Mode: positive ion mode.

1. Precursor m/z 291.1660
peaks = [(60.0449,11,"C2H6NO+"),(60.0561,11),(70.0656,43,"C4H8N+"),(84.0811,100,"C5H10N+"),(116.0708,26,"C5H10NO2+"),(118.0864,60,"C5H12NO2+"),(129.1025,66),(130.0866,22,"C6H12NO2+"),(147.1131,23,"C6H15N2O2+"),(158.0927,11,"C6H12N3O2+"),(175.1194,50,"C6H15N4O2+"),(186.1243,9,"C8H16N3O2+"),(204.1351,11,"C8H18N3O3+ (C3H5NO2 lost)"),(291.1664,51,"C11H23N4O5+ (precursor)")]
Best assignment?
Tentative composition C11H23N4O5+. Class: Carboxylic acids and derivatives. Estimated probability 0.55. Elutes at 0.2 min.
Candidates for C11H22N4O5 [M+H]+, with the chance of each: Ser-Gly-Lys, NCCCCC(NC(=O)CNC(=O)C(N)CO)C(=O)O (0.16) | glycylseryllysine, NCCCCC(NC(=O)C(CO)NC(=O)CN)C(=O)O (0.08) | Ser-Lys-Gly, NCCCCC(NC(=O)C(N)CO)C(=O)NCC(=O)O (0.03) | other (0.73)

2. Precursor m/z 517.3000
peaks = [(70.0656,63,"C4H8N+"),(72.0812,19,"C4H10N+"),(84.0447,23,"C4H6NO+"),(84.0810,86,"C5H10N+"),(86.0967,70,"C5H12N+"),(101.0711,16,"C4H9N2O+"),(102.0551,18,"C4H8NO2+"),(129.0662,16,"C5H9N2O2+"),(129.1025,100),(147.0767,19,"C5H11N2O3+"),(147.1131,22,"C6H15N2O2+"),(169.0974,14,"C8H13N2O2+"),(258.1086,23,"C10H16N3O5+"),(517.3004,25,"C22H41N6O8+ (precursor)")]
Best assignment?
Tentative composition C22H41N6O8+. Estimated probability 0.75. Elutes at 0.3 min.

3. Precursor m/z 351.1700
peaks = [(70.0655,20,"C4H8N+"),(72.0811,13,"C4H10N+"),(84.0446,11,"C4H6NO+"),(84.0810,9,"C5H10N+"),(86.0966,33,"C5H12N+"),(110.0714,7),(120.0809,100,"C8H10N+"),(129.1025,9),(136.0760,6,"C8H10NO+"),(166.0864,14,"C9H12NO2+"),(168.0773,6),(173.1291,6),(223.1082,16,"C11H15N2O3+"),(333.1556,7)]
Which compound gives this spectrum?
C21H23N2O3+ fits the precursor and fragments; [M+H]+ of C21H22N2O3. Structure not assigned. Elutes at 0.7 min.

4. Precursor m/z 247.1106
peaks = [(70.0655,22,"C4H8N+"),(72.0811,65,"C4H10N+"),(84.0810,34,"C5H10N+"),(85.0110,16,"C4H5S+"),(85.0286,93,"C4H5O2+"),(86.0966,52,"C5H12N+"),(102.0373,50,"C4H8NS+"),(118.0866,22,"C5H12NO2+"),(120.0810,100,"C8H10N+"),(129.1024,12),(144.1018,11,"C7H14NO2+"),(158.0637,12,"C7H12NOS+ (C3H7NO2 lost)"),(201.1056,16,"C9H17N2OS+ (CH2O2 lost)"),(247.1108,22,"C10H19N2O3S+ (precursor)")]
What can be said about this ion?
Likely formula C10H18N2O3S ([M+H]+, ion C10H19N2O3S+). Class: Carboxylic acids and derivatives. Estimated probability 0.95. Elutes at 1.0 min.

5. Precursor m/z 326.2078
peaks = [(70.0655,100,"C4H8N+"),(72.0811,17,"C4H10N+"),(84.0809,11,"C5H10N+"),(86.0967,38,"C5H12N+"),(110.0715,19,"C5H8N3+"),(116.0707,12,"C5H10NO2+"),(120.0809,19,"C8H10N+"),(129.1023,13),(156.0767,16,"C6H10N3O2+"),(183.1495,36,"C10H19N2O+"),(211.1447,15,"C11H19N2O2+"),(229.1549,26,"C11H21N2O3+ (C5H7NO lost)"),(326.2082,16,"C16H28N3O4+ (precursor)")]
Best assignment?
Likely formula C16H27N3O4 ([M+H]+, ion C16H28N3O4+). Estimated probability 0.94. Elutes at 1.4 min.
Candidates for C16H27N3O4 [M+H]+, with the chance of each: Pro-Ile-Pro, CCC(C)C(NC(=O)C1CCCN1)C(=O)N1CCCC1C(=O)O (0.15) | Ile-Pro-Pro, CCC(C)C(N)C(=O)N1CCCC1C(=O)N1CCCC1C(=O)O (0.08) | Pro-Leu-Pro, CC(C)CC(NC(=O)C1CCCN1)C(=O)N1CCCC1C(=O)O (0.07) | other (0.70)

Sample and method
Species: Mus musculus
Mass spectrometer: Q Exactive
Preparation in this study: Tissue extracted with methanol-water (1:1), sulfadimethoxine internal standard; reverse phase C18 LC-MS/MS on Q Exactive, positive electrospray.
Sample: method: reverse phase C18, positive ESI, Q Exactive; material: duodenum; extract: methanol-water (1:1)
Data set: ABX 3D Mouse Plates 1-16
